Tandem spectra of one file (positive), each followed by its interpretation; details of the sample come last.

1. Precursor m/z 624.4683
55.0548 2
57.0704 11 C4H9+
59.0496 7 C3H7O+
69.0702 3
71.0858 8 C5H11+
73.0649 2
81.0699 3
83.0857 4
85.1011 4 C6H13+
87.0440 10 C4H7O2+
89.0597 28 C4H9O2+
95.0853 2
97.1010 2
103.0390 42 C4H7O3+
103.0753 2
109.1016 2
117.0910 4
119.0857 2
131.0705 4 C6H11O3+
133.0859 10 C6H13O3+
173.0796 3
177.1124 3
195.0938 2
251.9629 2
283.2628 28 C18H35O2+
284.2657 2
311.2938 100 C20H39O2+
312.2965 8
377.2134 2
447.3505 3
Ion C32H66NO10+, likely [M+NH4]+ of C32H62O10; structure open. Class: Carboxylic acids and derivatives. Observed at 8.6 min.
Structure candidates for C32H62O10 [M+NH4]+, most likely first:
  polysorbate 60, CCCCCCCCCCCCCCCCCC(=O)OCCOCC(OCCO)C1OCC(OCCO)C1OCCO: 30%
  CCCCCCCCCCCCCCCCCC(=O)OCCOCCOCCOCCOCCOCCOCC(=O)O: 30%
  none of these: 40%

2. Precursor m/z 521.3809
54.9049 3
89.0597 16
95.0861 3 C7H11+
97.1009 4 C7H13+
133.0858 15
134.0896 3
164.1751 4
210.0742 4
220.0180 3
352.2794 3
401.3387 21 C25H46NaO2+
412.2039 3
461.3599 62 C27H50NaO4+ loss of C2H4O2
462.3661 4
521.3814 100 C29H54NaO6+ precursor
Ion C29H54NaO6+, likely [M+Na]+ of C29H54O6; structure open. Observed at 9.0 min.

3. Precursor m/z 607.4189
55.0549 2 C4H7+
59.0496 2
67.0546 2 C5H7+
69.0701 5 C5H9+
71.0857 2
81.0701 5 C6H9+
83.0103 6 C2H4NaO2+
83.0854 2 C6H11+
89.0598 9
95.0855 6 C7H11+
97.1012 7 C7H13+
109.1012 1
126.9623 1
133.0860 5
135.1167 2 C10H15+
136.1209 1
137.1320 2 C10H17+
187.0158 1
311.2950 2 C20H39O2+
337.3122 2
427.3568 11 C27H48NaO2+
432.2916 1
487.3755 44 C29H52NaO4+
488.3782 3
547.3973 43 C31H56NaO6+ loss of C2H4O2
548.4009 7
607.4185 100 C33H60NaO8+ precursor
Ion C33H60NaO8+, likely [M+Na]+ of C33H60O8; structure open. Observed at 8.8 min.

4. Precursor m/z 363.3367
90.9766 13
135.0916 6 C8H11N2+
136.0995 5
137.1075 3
149.1075 3
153.1021 3
158.9641 5
163.1230 3
345.3265 100 C23H41N2+ loss of H2O
346.3294 11
363.3369 89 C23H43N2O+ precursor
Ion C23H43N2O+, likely [M+H]+ of C23H42N2O; structure open. Observed at 9.1 min.

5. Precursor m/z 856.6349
57.0703 9 C4H9+
71.0858 4
81.0700 2
85.1013 3
86.0602 4
89.0597 5 C4H9O2+
95.0855 5 C7H11+
109.1012 2
133.0863 3
171.1380 91 C10H19O2+
172.1413 3
199.1692 100 C12H23O2+
200.1727 4
227.2007 95 C14H27O2+
228.2038 5
255.2317 84 C16H31O2+
256.2351 5
Ion C44H90NO14+, likely [M+NH4]+ of C44H86O14; structure open. Observed at 8.9 min.
Structure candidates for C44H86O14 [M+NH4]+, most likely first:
  CCCCCCCCCCCC(=O)OCCOCCOCCOCCOCCOCCOCCOCCOCCOCCOCCOC(=O)CCCCCCCCC: 25%
  CCCCCCCCCCCCCC(=O)OCCOCCOCCOCCOCCOCCOCCOCCOCCOCCOCCOC(=O)CCCCCCC (in silico): 16%
  none of these: 59%

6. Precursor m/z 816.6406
57.0704 23 C4H9+
59.0496 12 C3H7O+
69.0703 4
71.0859 26 C5H11+
73.0652 11 C4H9O+
83.0859 5 C6H11+
85.1013 19 C6H13+
87.0443 15 C4H7O2+
89.0598 100 C4H9O2+
95.0856 4 C7H11+
97.1012 9 C7H13+
117.0912 9 C6H13O2+
131.0702 8 C6H11O3+
133.0861 51 C6H13O3+
177.1124 14 C8H17O4+
227.2012 7 C14H27O2+
447.3489 5
Ion C42H90NO13+, likely [M+NH4]+ of C42H86O13; structure open. Observed at 8.9 min.
Structure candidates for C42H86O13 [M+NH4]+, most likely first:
  CCCCCCCCCCCCCCCCCCOCCOCCOCCOCCOCCOCCOCCOCCOCCOCCOCCOCCO: 49%
  none of these: 51%

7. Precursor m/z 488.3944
55.0547 14 C4H7+
57.0704 22 C4H9+
61.0288 4 C2H5O2+
67.0546 12 C5H7+
69.0702 45 C5H9+
71.0859 15 C5H11+
81.0701 42 C6H9+
83.0857 63 C6H11+
85.1013 8 C6H13+
95.0856 50 C7H11+
97.1013 100 C7H13+
98.1046 3
105.0703 6 C8H9+
109.1013 40 C8H13+
111.1169 66 C8H15+
123.1168 27 C9H15+
125.1326 30 C9H17+
137.1328 17 C10H17+
139.1484 9 C10H19+
151.1483 14 C11H19+
165.1640 11 C12H21+
179.1793 6 C13H23+
193.1952 5 C14H25+
291.3044 20 C21H39+
447.3466 5
Ion C27H54NO6+, likely [M+NH4]+ of C27H50O6; structure open. Observed at 8.7 min.

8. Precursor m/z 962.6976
87.0441 5 C4H7O2+
89.0597 30 C4H9O2+
133.0859 18 C6H13O3+
177.1121 4 C8H17O4+
311.2939 100 C20H39O2+
312.2971 7
Ion C48H100NO17+, likely [M+NH4]+ of C48H96O17; structure open. Observed at 8.4 min.
Structure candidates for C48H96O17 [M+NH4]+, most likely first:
  CCCCCCCCCCCCCCCCCC(=O)OCCOCCOCCOCCOCCOCCOCCOCCOCCOCCOCCOCCOCCOCCOCCO (in silico): 20%
  none of these: 80%

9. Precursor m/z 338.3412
55.0547 26 C4H7+
57.0703 58 C4H9+
67.0545 18 C5H7+
69.0702 81 C5H9+
71.0858 46 C5H11+
79.0543 9 C6H7+
81.0700 52 C6H9+
83.0856 91 C6H11+
85.1012 26 C6H13+
86.0602 14 C4H8NO+
93.0698 19 C7H9+
95.0855 51 C7H11+
97.0648 25 C6H9O+
97.1012 90 C7H13+
100.0757 28 C5H10NO+
107.0855 22 C8H11+
109.1012 37 C8H13+
111.0804 24 C7H11O+
111.1168 37 C8H15+
114.0913 30 C6H12NO+
121.1012 36 C9H13+
123.1167 19 C9H15+
125.0960 19 C8H13O+
125.1325 13 C9H17+
128.1069 19 C7H14NO+
135.1168 39 C10H15+
137.1324 8 C10H17+
139.1118 12 C9H15O+
142.1226 11 C8H16NO+
149.1324 31 C11H17+
153.1274 9
163.1481 17 C12H19+
177.1639 10 C13H21+
303.3040 40 C22H39+ loss of H2O + NH3
321.3147 47 C22H41O+ loss of NH3
338.3414 100 C22H44NO+ precursor
C22H43NO, seen as [M+H]+: FA 22:1 amide. Observed at 8.9 min.

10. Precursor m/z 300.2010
89.0597 100 C4H9O2+
133.0859 58 C6H13O3+
177.1123 15
185.8896 3
195.1239 3
258.2795 3
282.2799 3
283.1746 42 C12H27O7+ loss of NH3
[M+NH4]+ of C12H26O7: Hexaethylene glycol, OCCOCCOCCOCCOCCOCCO. Observed at 9.0 min.
Structure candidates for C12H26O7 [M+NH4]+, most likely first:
  Hexaethylene glycol, OCCOCCOCCOCCOCCOCCO: 94%
  none of these: 6%

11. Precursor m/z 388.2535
87.0439 3
89.0597 100 C4H9O2+
133.0860 62 C6H13O3+
177.1118 19 C8H17O4+
184.8893 15
252.8760 7
371.2299 19
[M+NH4]+ of C16H34O9: Octaethylene glycol, OCCOCCOCCOCCOCCOCCOCCOCCO. Observed at 9.1 min.
Structure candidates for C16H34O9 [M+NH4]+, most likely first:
  Octaethylene glycol, OCCOCCOCCOCCOCCOCCOCCOCCO: 91%
  none of these: 9%

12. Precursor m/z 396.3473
57.0704 3
70.0654 20 C4H8N+
71.0494 57 C4H7O+
71.0859 2
81.0700 4
86.0601 3
95.0856 4 C7H11+
98.0964 19 C6H12N+
109.1010 2
122.0964 4 C8H12N+
140.1070 100 C8H14NO+
141.1106 3
158.1177 58 C8H16NO2+
396.3471 27 C24H46NO3+ precursor
Ion C24H46NO3+, likely [M+H]+ of C24H45NO3; structure open. Observed at 9.0 min.
Structure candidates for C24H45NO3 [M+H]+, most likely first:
  4-[(hexadecanoylamino)methyl]cyclohexane-1-carboxylic acid, CCCCCCCCCCCCCCCC(=O)NCC1CCC(C(=O)O)CC1: 20%
  none of these: 80%

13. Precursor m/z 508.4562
55.0547 4
57.0703 23 C4H9+
67.0544 2
69.0703 5 C5H9+
71.0858 25 C5H11+
73.0650 5 C4H9O+
81.0699 6 C6H9+
83.0858 6 C6H11+
85.1013 19 C6H13+
88.0756 3
89.0598 100
95.0855 3
97.1012 7 C7H13+
102.0910 3
107.0701 3
117.0907 3
133.0859 57
151.0963 3
177.1120 9
184.2058 3
228.2321 24 C14H30NO+
239.1490 17 C10H23O6+
307.2622 4
447.3465 4
491.4308 13 C28H59O6+ loss of NH3
The ion is C28H62NO6+. Class: Organooxygen compounds. Observed at 9.0 min.

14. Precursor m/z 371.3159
55.0547 8 C4H7+
57.0704 21 C4H9+
71.0859 27 C5H11+
83.0493 7 C5H7O+
89.0599 3
101.0598 57 C5H9O2+
111.0441 63 C6H7O2+
129.0547 95 C6H9O3+
130.0582 2
147.0653 100 C6H11O4+
148.0687 3
247.2421 2
Level 2: Di(2-ethylhexyl) adipate | C22H42O4 | [M+H]+ | O(CC(CC)CCCC)C(=O)CCCCC(=O)OCC(CC)CCCC. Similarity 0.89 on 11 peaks. Observed at 8.8 min.

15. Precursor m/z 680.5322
55.0547 3
57.0340 2
57.0703 8 C4H9+
59.0495 19 C3H7O+
67.0546 5 C5H7+
69.0702 9 C5H9+
71.0859 3
81.0699 8 C6H9+
83.0856 9 C6H11+
87.0441 3
89.0597 12
95.0855 7 C7H11+
97.1014 10 C7H13+
109.1010 3
117.0911 2
127.0750 14 C7H11O2+
133.0861 6
177.1118 2
293.2832 12 C20H37O+
312.2891 5 C19H38NO2+
326.3051 2
337.3098 100 C22H41O2+
338.3134 9
538.5187 29 C34H68NO3+
539.5222 24
The ion is C36H74NO10+. Observed at 9.0 min.

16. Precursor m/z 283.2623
55.0547 29 C4H7+
57.0703 100 C4H9+
67.0546 25 C5H7+
69.0702 75 C5H9+
71.0858 77 C5H11+
79.0543 13 C6H7+
81.0701 59 C6H9+
83.0856 77 C6H11+
85.1012 47 C6H13+
89.0597 95
93.0700 33 C7H9+
95.0856 65 C7H11+
97.0649 29 C6H9O+
97.1012 66 C7H13+
107.0855 39 C8H11+
109.1012 33 C8H13+
111.0804 27 C7H11O+
111.1169 25 C8H15+
115.0753 9 C6H11O2+
121.1012 46 C9H13+
123.1168 18 C9H15+
125.0960 21 C8H13O+
129.0907 10 C7H13O2+
133.0857 34
135.1168 50 C10H15+
139.1119 22 C9H15O+
149.1325 44 C11H17+
153.1274 26 C10H17O+
163.1480 29
167.1431 14 C11H19O+
177.1637 27
181.1586 12 C12H21O+
191.1795 19
195.1741 8 C13H23O+ loss of C5H12O
247.2418 50 C18H31+ loss of 2 H2O
265.2514 23 C18H33O+ loss of H2O
The ion is C18H35O2+. Class: Fatty Acyls. Observed at 8.5 min.

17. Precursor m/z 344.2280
87.0440 3
89.0598 100 C4H9O2+
133.0860 72 C6H13O3+
134.0890 2
177.1117 16 C8H17O4+
221.1372 2
327.2013 30 C14H31O8+ loss of NH3
[M+NH4]+ of C14H30O8: heptaethylene glycol, OCCOCCOCCOCCOCCOCCOCCO. Class: Organooxygen compounds. Observed at 9.0 min.
Structure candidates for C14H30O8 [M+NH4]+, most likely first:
  heptaethylene glycol, OCCOCCOCCOCCOCCOCCOCCO: 96%
  none of these: 4%

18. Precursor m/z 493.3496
55.0547 3 C4H7+
57.0703 3 C4H9+
67.0545 10 C5H7+
69.0701 8 C5H9+
71.0857 1
81.0701 19 C6H9+
83.0104 3 C2H4NaO2+
83.0858 7 C6H11+
89.0599 1
95.0856 18 C7H11+
97.1013 9 C7H13+
109.1012 14 C8H13+
111.1167 5 C8H15+
123.1172 7 C9H15+
125.1331 1
137.1326 3 C10H17+
151.0966 2
151.1485 1
175.1475 1
291.3046 3 C21H39+
325.3100 1
373.3077 5 C23H42NaO2+
433.3289 43 C25H46NaO4+ loss of C2H4O2
434.3302 4
493.3501 100 C27H50NaO6+ precursor
Ion C27H50NaO6+, likely [M+Na]+ of C27H50O6; structure open. Observed at 9.0 min.

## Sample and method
Species: Homo sapiens
Acquired on: Q Exactive
Study design: Untargeted metabolomics of stool from healthy participants, part of a study of eating behavior development.
Extract: ethanol-water (9:1)
Clinical group: healthy
Method: C18 RP-UHPLC, Q Exactive, positive mode
Material: stool
Data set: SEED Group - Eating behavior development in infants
Keywords: Metabolomics
Repository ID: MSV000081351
